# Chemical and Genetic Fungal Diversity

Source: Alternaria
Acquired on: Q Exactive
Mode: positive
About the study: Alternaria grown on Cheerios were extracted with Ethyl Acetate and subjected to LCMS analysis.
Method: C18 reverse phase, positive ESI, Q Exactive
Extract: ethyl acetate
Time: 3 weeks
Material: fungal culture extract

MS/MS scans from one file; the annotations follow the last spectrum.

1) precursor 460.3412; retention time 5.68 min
strong (>30%): 83.085 [C6H11+] 111.080 [C7H11O+] 118.122 [C6H16NO+] 442.331 [C28H44NO3+ (H2O lost)]
medium (5-30%): 55.018 [C3H3O+] 55.054 [C4H7+] 69.070 [C5H9+] 81.070 [C6H9+] 83.049 [C5H7O+] 93.070 [C7H9+] 95.085 [C7H11+] 100.112 [C6H14N+] 107.085 [C8H11+] 109.065 [C7H9O+] 109.101 [C8H13+] 119.085 [C9H11+] 121.101 [C9H13+] 135.080 [C9H11O+] 137.096 [C9H13O+] 147.117 [C11H15+] 159.116 [C12H15+] 161.132 [C12H17+] 168.102 [C9H14NO2+] 173.132 [C13H17+] 187.148 [C14H19+] 343.225 [C22H31O3+] 417.196 443.335
2) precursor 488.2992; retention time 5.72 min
strong (>30%): 220.169 [C14H22NO+]
medium (5-30%): 221.173 470.288 [C28H40NO5+ (H2O lost)]
weak (<5%): 471.292
3) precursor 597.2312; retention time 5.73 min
strong (>30%): 259.096 [C15H15O4+] 363.122 [C22H19O5+] 449.196 [C27H29O6+] 477.191 [C28H29O7+] 495.201 [C28H31O8+] 519.200 [C30H31O8+ (C2H6O3 lost)] 537.211 [C30H33O9+ (C2H4O2 lost)] 597.231 [C32H37O11+ precursor]
medium (5-30%): 69.070 [C5H9+] 81.070 [C6H9+] 335.127 [C21H19O4+] 365.137 [C22H21O5+] 381.132 [C22H21O6+] 382.139 [C22H22O6+•] 397.165 [C23H25O6+] 423.136 431.186 [C27H27O5+] 435.183 441.165 453.192 [C26H29O7+] 459.180 [C28H27O6+] 478.196 481.183 [C27H29O8+] 491.205 [C29H31O7+] 501.190 [C30H29O7+ (C2H8O4 lost)] 509.216 [C29H33O8+ (C3H4O3 lost)] 538.214 555.221 [C30H35O10+ (C2H2O lost)]
4) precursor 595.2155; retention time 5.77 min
strong (>30%): 81.070 [C6H9+] 489.190 [C29H29O7+] 507.200 [C29H31O8+ (C3H4O3 lost)] 517.185 [C30H29O8+ (C2H6O3 lost)] 535.195 [C30H31O9+ (C2H4O2 lost)] 553.206 [C30H33O10+ (C2H2O lost)]
medium (5-30%): 69.070 [C5H9+] 99.080 [C6H11O+] 217.085 [C13H13O3+] 231.101 [C14H15O3+] 243.101 [C15H15O3+] 259.096 [C15H15O4+] 365.138 [C22H21O5+] 375.121 [C23H19O5+] 393.133 [C23H21O6+] 409.127 [C23H21O7+] 421.126 [C24H21O7+] 439.138 [C24H23O8+] 443.184 [C28H27O5+] 447.187 461.194 [C28H29O6+] 471.179 [C29H27O6+] 475.179 493.188 499.173 [C30H27O7+ (C2H8O4 lost)] 536.198 554.208 595.217 [C32H35O11+ precursor]
5) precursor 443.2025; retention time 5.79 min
strong (>30%): 425.192 [C23H30NaO6+ (H2O lost)] 443.203 [C23H32NaO7+ precursor]
medium (5-30%): 310.116 [C17H19NaO4+•] 381.166 [C21H26NaO5+ (C2H6O2 lost)] 426.196
weak (<5%): 83.049 94.039 111.080 [C7H11O+] 139.073 [C6H12NaO2+] 257.114 [C14H18NaO3+] 283.169 309.109 [C17H18NaO4+] 311.120 315.061 325.141 363.155 367.150 [C20H24NaO5+ (C3H8O2 lost)] 382.169 399.178 407.181 411.179
6) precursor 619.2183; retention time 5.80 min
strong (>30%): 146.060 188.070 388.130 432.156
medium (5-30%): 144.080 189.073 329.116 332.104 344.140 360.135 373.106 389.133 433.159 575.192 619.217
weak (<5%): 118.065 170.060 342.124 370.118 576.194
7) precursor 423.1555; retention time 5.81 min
strong (>30%): 377.150 [C21H26ClO4+ (CH2O2 lost)] 423.156 [C22H28ClO6+ precursor]
medium (5-30%): 248.096 [C15H17ClO+•] 291.114 [C17H20ClO2+] 317.093 [C18H18ClO3+] 335.104 [C18H20ClO4+ (C4H8O2 lost)] 343.108 [C20H20ClO3+ (C2H8O3 lost)] 359.140 [C21H24ClO3+ (CH2O2 + H2O lost)] 378.154 387.135 [C22H24ClO4+ (2 H2O lost)] 405.145 [C22H26ClO5+ (H2O lost)]
weak (<5%): 111.080 219.057 249.101 261.104 [C16H18ClO+] 276.090 277.099 289.098 [C17H18ClO2+] 305.093 [C17H18ClO3+] 307.109 [C17H20ClO3+] 315.114 [C19H20ClO2+] 315.150 [C20H24ClO+] 343.146 [C21H24ClO2+ (CH4O4 lost)] 345.087 [C19H18ClO4+ (C3H10O2 lost)] 345.125 [C20H22ClO3+ (C2H6O3 lost)] 369.124 388.139
8) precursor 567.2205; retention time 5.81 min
strong (>30%): 393.131 [C23H21O6+] 461.195 [C28H29O6+] 479.205 [C28H31O7+ (C3H4O3 lost)] 489.189 [C29H29O7+ (C2H6O3 lost)] 507.200 [C29H31O8+ (C2H4O2 lost)] 525.211 [C29H33O9+ (C2H2O lost)]
medium (5-30%): 69.070 [C5H9+] 81.070 [C6H9+] 99.080 [C6H11O+] 111.080 [C7H11O+] 231.101 [C14H15O3+] 243.101 [C15H15O3+] 259.096 [C15H15O4+] 287.090 [C16H15O5+] 349.105 [C21H17O5+] 363.122 [C22H19O5+] 365.137 [C22H21O5+] 375.121 [C23H19O5+] 377.098 381.131 [C22H21O6+] 395.108 443.184 [C28H27O5+] 447.180 [C27H27O6+] 455.133 [C24H23O9+] 471.178 [C29H27O6+ (C2H8O4 lost)] 490.193 508.204 567.221 [C31H35O10+ precursor]
9) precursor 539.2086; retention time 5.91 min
strong (>30%): 281.099 [C12H18NaO6+] 539.209 [C24H36NaO12+ precursor]
medium (5-30%): 195.062 [C8H12NaO4+] 367.135 [C16H24NaO8+] 453.172 [C20H30NaO10+ (C4H6O2 lost)]
weak (<5%): 282.102 368.139 454.175
10) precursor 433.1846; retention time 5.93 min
strong (>30%): 111.080 [C7H11O+] 401.158 [C22H25O7+ (CH4O lost)] 415.129
medium (5-30%): 55.018 [C3H3O+] 55.054 [C4H7+] 69.033 [C4H5O+] 83.049 [C5H7O+] 255.137 [C17H19O2+] 269.116 [C17H17O3+] 271.132 [C17H19O3+] 283.132 [C18H19O3+] 285.112 [C17H17O4+] 297.111 [C18H17O4+] 297.148 [C19H21O3+] 313.143 [C19H21O4+] 317.094 325.142 [C20H21O4+] 329.174 [C20H25O4+] 333.088 345.126 346.175 355.153 [C21H23O5+ (C2H6O3 lost)] 357.169 [C21H25O5+ (C2H4O3 lost)] 373.163 [C21H25O6+ (C2H4O2 lost)] 387.138 391.130 402.162 416.133
11) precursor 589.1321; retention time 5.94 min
strong (>30%): 465.096 [C28H17O7+] 483.106 [C28H19O8+] 495.107 [C29H19O8+ (C2H6O4 lost)] 511.102 [C29H19O9+ (C2H6O3 lost)] 529.112 [C29H21O10+ (C2H4O2 lost)] 539.096 [C30H19O10+ (CH6O2 lost)]
medium (5-30%): 109.031 127.041 155.036 169.052 179.036 267.064 [C16H11O4+] 387.085 [C23H15O6+] 403.080 [C23H15O7+] 421.107 [C27H17O5+] 437.101 [C27H17O6+] 439.119 [C27H19O6+] 449.101 [C28H17O6+] 455.113 [C27H19O7+] 467.112 [C28H19O7+] 477.095 [C29H17O7+] 493.091 [C29H17O8+ (C2H8O4 lost)] 525.117 [C30H21O9+ (CH2O2 + H2O lost)] 530.116 543.128 [C30H23O10+ (CH2O2 lost)] 557.106 [C30H21O11+ (CH4O lost)] 571.122 [C31H23O11+ (H2O lost)] 589.131 [C31H25O12+ precursor]
12) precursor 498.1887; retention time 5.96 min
strong (>30%): 83.049 [C5H7O+] 111.080 [C7H11O+] 389.114 [C21H22ClO5+] 409.140 [C21H26ClO6+ (C3H7NO2 lost)] 449.135 [C23H26ClO7+ (CH7NO lost)] 481.161 [C24H30ClO8+ (NH3 lost)]
medium (5-30%): 55.018 [C3H3O+] 55.054 [C4H7+] 57.034 [C3H5O+] 69.070 [C5H9+] 83.085 [C6H11+] 283.096 [C14H18ClNO3+•] 311.090 [C15H18ClNO4+•] 311.127 [C16H22ClNO3+•] 331.071 339.122 [C17H22ClNO4+•] 367.116 [C15H24ClO8+] 375.096 403.090 407.124 [C21H24ClO6+ (C3H9NO2 lost)] 410.144 411.137 435.119 [C22H24ClO7+ (C2H9NO lost)] 436.124 437.165 450.140 463.151 [C24H28ClO7+ (H2O + NH3 lost)] 467.167
13) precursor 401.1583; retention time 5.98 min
strong (>30%): 111.080 [C7H11O+] 401.157 [C22H25O7+ precursor]
medium (5-30%): 55.018 [C3H3O+] 55.054 [C4H7+] 69.033 [C4H5O+] 227.142 [C16H19O+] 255.137 [C17H19O2+] 259.132 [C16H19O3+] 269.116 [C17H17O3+] 271.132 [C17H19O3+] 283.132 [C18H19O3+] 297.111 [C18H17O4+] 297.147 [C19H21O3+] 313.142 [C19H21O4+ (C3H4O3 lost)] 325.142 [C20H21O4+ (C2H4O3 lost)] 329.137 [C19H21O5+ (C3H4O2 lost)] 329.173 [C20H25O4+ (C2O3 lost)] 341.138 [C20H21O5+ (C2H4O2 lost)] 355.153 [C21H23O5+ (CH2O2 lost)] 357.169 [C21H25O5+ (CO2 lost)] 373.163 [C21H25O6+ (CO lost)]
weak (<5%): 69.070 [C5H9+] 253.122 [C17H17O2+] 269.152 [C18H21O2+] 299.126 [C18H19O4+] 323.127 [C20H19O4+ (C2H6O3 lost)] 327.121 [C19H19O5+ (C3H6O2 lost)] 387.143 [C21H23O7+ (CH2 lost)]
14) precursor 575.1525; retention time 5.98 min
strong (>30%): 515.133 [C29H23O9+ (C2H4O2 lost)] 575.153 [C31H27O11+ precursor]
medium (5-30%): 109.028 [C6H5O2+] 155.034 [C7H7O4+] 163.039 [C9H7O3+] 169.049 [C8H9O4+] 179.033 [C9H7O4+] 203.070 [C12H11O3+] 260.067 267.065 [C16H11O4+] 333.112 [C21H17O4+] 461.101 [C29H17O6+] 479.112 [C29H19O7+ (C2H8O4 lost)] 485.122 [C28H21O8+ (C3H6O3 lost)] 497.122 [C29H21O8+ (C2H6O3 lost)] 503.133 [C28H23O9+ (C3H4O2 lost)] 516.136
weak (<5%): 127.039 [C6H7O3+] 141.054 [C7H9O3+] 343.095 [C22H15O4+] 360.099 361.106 451.117 [C28H19O6+] 480.116 539.134 557.144 [C31H25O10+ (H2O lost)]
15) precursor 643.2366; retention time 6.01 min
strong (>30%): 69.070 [C5H9+] 81.070 [C6H9+] 139.075 [C8H11O2+] 209.153 [C13H21O2+] 285.075 [C16H13O5+] 335.127 [C21H19O4+] 349.106 [C21H17O5+] 363.122 [C22H19O5+] 365.138 [C22H21O5+] 381.132 [C22H21O6+] 391.115 [C23H19O6+] 409.127 [C23H21O7+] 459.179 [C28H27O6+] 461.195 [C28H29O6+] 469.150 [C25H25O9+] 477.190 [C28H29O7+] 479.205 [C28H31O7+] 487.174 505.185 [C29H29O8+] 523.195 [C29H31O9+] 565.205 [C31H33O10+ (C2H6O3 lost)]
medium (5-30%): 111.080 [C7H11O+] 309.075 [C18H13O5+] 347.127 [C22H19O4+] 353.137 [C21H21O5+] 367.117 [C21H19O6+] 449.197 537.211 [C30H33O9+]
16) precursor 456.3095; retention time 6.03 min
strong (>30%): 220.169 [C14H22NO+] 420.289 [C28H38NO2+ (2 H2O lost)] 438.300 [C28H40NO3+ (H2O lost)] 456.310 [C28H42NO4+ precursor]
medium (5-30%): 81.070 [C6H9+] 83.049 [C5H7O+] 86.096 [C5H12N+] 93.070 [C7H9+] 95.085 [C7H11+] 107.085 [C8H11+] 111.080 [C7H11O+] 119.085 [C9H11+] 121.101 [C9H13+] 131.085 [C10H11+] 133.101 [C10H13+] 147.117 [C11H15+] 159.117 [C12H15+] 173.132 [C13H17+] 183.116 [C14H15+] 201.127 [C14H17O+] 221.172 289.194 328.226 [C21H30NO2+] 392.295 [C27H38NO+ (CH2O2 + H2O lost)] 402.278 [C28H36NO+ (3 H2O lost)] 408.289 [C27H38NO2+ (CH4O2 lost)] 421.292 439.304
17) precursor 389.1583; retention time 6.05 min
strong (>30%): 55.018 [C3H3O+] 69.070 [C5H9+] 111.080 [C7H11O+] 255.101 [C16H15O3+] 273.112 [C16H17O4+] 285.112 [C17H17O4+] 289.063 311.127 [C19H19O4+ (C2H6O3 lost)] 315.122 [C18H19O5+ (C3H6O2 lost)] 329.138 [C19H21O5+ (C2H4O2 lost)] 339.122 [C20H19O5+ (CH6O2 lost)] 345.125 357.132 [C20H21O6+ (CH4O lost)] 371.147 [C21H23O6+ (H2O lost)] 389.158 [C21H25O7+ precursor]
medium (5-30%): 55.054 [C4H7+] 232.999 261.075 [C14H13O5+] 269.117 [C17H17O3+] 271.060 [C15H11O5+] 283.096 [C17H15O4+] 283.132 [C18H19O3+] 287.127 [C17H19O4+] 289.099 297.112 [C18H17O4+ (C3H8O3 lost)] 301.106 [C17H17O5+ (C4H8O2 lost)] 317.112 327.159 [C20H23O4+ (CH2O3 lost)]
18) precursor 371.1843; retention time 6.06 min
strong (>30%): 255.101 [C16H15O3+] 271.132 [C17H19O3+] 273.112 [C16H17O4+ (C6H10O lost)] 327.158 [C20H23O4+ (C2H4O lost)]
medium (5-30%): 217.049 [C12H9O4+] 257.117 [C16H17O3+] 299.163 [C19H23O3+ (C3H4O2 lost)] 328.161 371.184 [C22H27O5+ precursor]
weak (<5%): 111.080 256.105 272.136 274.116 285.148 [C18H21O3+ (C4H6O2 lost)] 297.111 309.148 353.174 [C22H25O4+ (H2O lost)]
19) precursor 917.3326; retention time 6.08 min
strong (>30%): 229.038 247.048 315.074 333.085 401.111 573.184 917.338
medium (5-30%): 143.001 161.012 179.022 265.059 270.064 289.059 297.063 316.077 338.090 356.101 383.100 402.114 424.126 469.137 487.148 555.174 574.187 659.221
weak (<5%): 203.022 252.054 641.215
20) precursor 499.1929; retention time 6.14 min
strong (>30%): 437.157 [C23H26NaO7+ (C2H6O2 lost)] 499.193 [C25H32NaO9+ precursor]
medium (5-30%): 111.080 [C7H11O+] 379.152 405.131 423.182 438.160 455.157 467.166 [C24H28NaO8+ (CH4O lost)]
weak (<5%): 55.018 [C3H3O+] 295.057 [C15H12NaO5+] 297.036 [C14H10NaO6+] 335.089 363.157 367.112 396.190 419.148 424.187 468.170
21) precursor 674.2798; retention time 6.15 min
strong (>30%): 69.070 [C5H9+] 81.070 [C6H9+] 85.065 [C5H9O+] 297.075 [C17H13O5+] 335.127 [C21H19O4+] 349.106 [C21H17O5+] 363.122 [C22H19O5+] 377.100 [C22H17O6+] 377.139 [C23H21O5+] 381.133 [C22H21O6+] 393.131 [C23H21O6+] 395.105 [C14H21NO12+•] 405.125 [C16H23NO11+•] 423.138 [C16H25NO12+•] 437.121 [C24H21O8+] 455.132 [C24H23O9+] 473.195 479.206 [C28H31O7+] 489.190 491.205 [C29H31O7+] 501.190 507.199 [C29H31O8+] 519.200 537.211 [C30H33O9+] 567.220 [C31H35O10+] 579.222 [C32H35O10+ (C2H9NO3 lost)] 597.232 [C32H37O11+ (C2H7NO2 lost)]
medium (5-30%): 111.080 [C7H11O+]
22) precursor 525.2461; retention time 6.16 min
strong (>30%): 85.065 [C5H9O+] 111.080 [C7H11O+] 241.086 [C15H13O3+] 297.112 [C18H17O4+] 393.167 [C24H25O5+] 411.179 [C24H27O6+] 483.199 [C27H31O8+ (C3H6 lost)] 484.203 507.238 [C30H35O7+ (H2O lost)] 525.249 [C30H37O8+ precursor]
medium (5-30%): 69.070 [C5H9+] 83.013 [C4H3O2+] 113.059 [C6H9O2+] 255.101 [C16H15O3+] 269.118 [C17H17O3+] 285.113 [C17H17O4+] 293.154 [C20H21O2+] 295.096 [C18H15O4+] 309.149 [C20H21O3+] 311.164 [C20H23O3+] 341.135 365.174 [C23H25O4+] 375.157 [C24H23O4+] 380.197 [C24H28O4+•] 395.147 [C23H23O6+] 398.208 [C24H30O5+•] 412.183 489.228 [C30H33O6+ (2 H2O lost)]

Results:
1 (460.3412): Composition C28H46NO4+; not identified further.
2 (488.2992): Composition C28H42NO6+; not identified further.
3 (597.2312): Composition C32H37O11+; not identified further.
4 (595.2155): Composition C32H35O11+; not identified further.
5 (443.2025): Ion C23H32NaO7+, likely [M+Na]+ of C23H32O7; structure open.
6 (619.2183): Unknown.
7 (423.1555): Ion C22H28ClO6+, likely [M+H]+ of C22H27ClO6; structure open.
8 (567.2205): Composition C31H35O10+; not identified further.
9 (539.2086): Composition C24H36NaO12+; not identified further.
10 (433.1846): Ion C23H29O8+, likely [M+H]+ of C23H28O8; structure open.
11 (589.1321): Ion C31H25O12+, likely [M+H]+ of C31H24O12; structure open.
Candidates for C31H24O12 [M+H]+, with the chance of each: COC(=O)C12Oc3cc4c(c(O)c3C(O)=C1C(=O)CCC2O)C1C=CC2(C4)C(=O)c3cc(C)cc(O)c3C(=O)C2(O)C1=O: 7%; COC(=O)C12Oc3c(c(O)cc4c3C3C=CC5(C4)C(=O)c4cc(C)cc(O)c4C(=O)C5(O)C3=O)C(O)=C1C(=O)CCC2O: 7%; Chaetomanone, COC(=O)C1(C2CCC(=O)O2)CC(=O)c2c(cc3c(c2O)C2C=CC4(C3)C(=O)c3cc(C)cc(O)c3C(=O)C4(O)C2=O)O1: 5%; other: 81%
12 (498.1887): Composition C24H33ClNO8+; not identified further.
13 (401.1583): Composition C22H25O7+; not identified further.
14 (575.1525): Ion C31H27O11+, likely [M+H]+ of C31H26O11; structure open.
Candidates for C31H26O11 [M+H]+, with the chance of each: COC(=O)C12Oc3cc4c(c(O)c3C(O)=C1C(=O)CCC2O)C1C=CC2(C4)C(C(=O)c3c(O)cc(C)cc3C2O)C1=O: 9%; Xanthoquinodin B5, COC(=O)C12Oc3c(c(O)cc4c3C3C=CC5(C4)C(=C(O)c4c(O)cc(C)cc4C5O)C3=O)C(O)=C1C(=O)CCC2O: 7%; other: 84%
15 (643.2366): Ion C33H39O13+, likely [M+H]+ of C33H38O13; structure open.
16 (456.3095): Composition C28H42NO4+; not identified further.
17 (389.1583): Composition C21H25O7+; not identified further.
18 (371.1843): Composition C22H27O5+; not identified further.
19 (917.3326): No annotation.
20 (499.1929): Ion C25H32NaO9+, likely [M+Na]+ of C25H32O9; structure open.
21 (674.2798): Composition C34H44NO13+; not identified further. This ion alone may not settle the call.
22 (525.2461): Level 4: C30H37O8+.
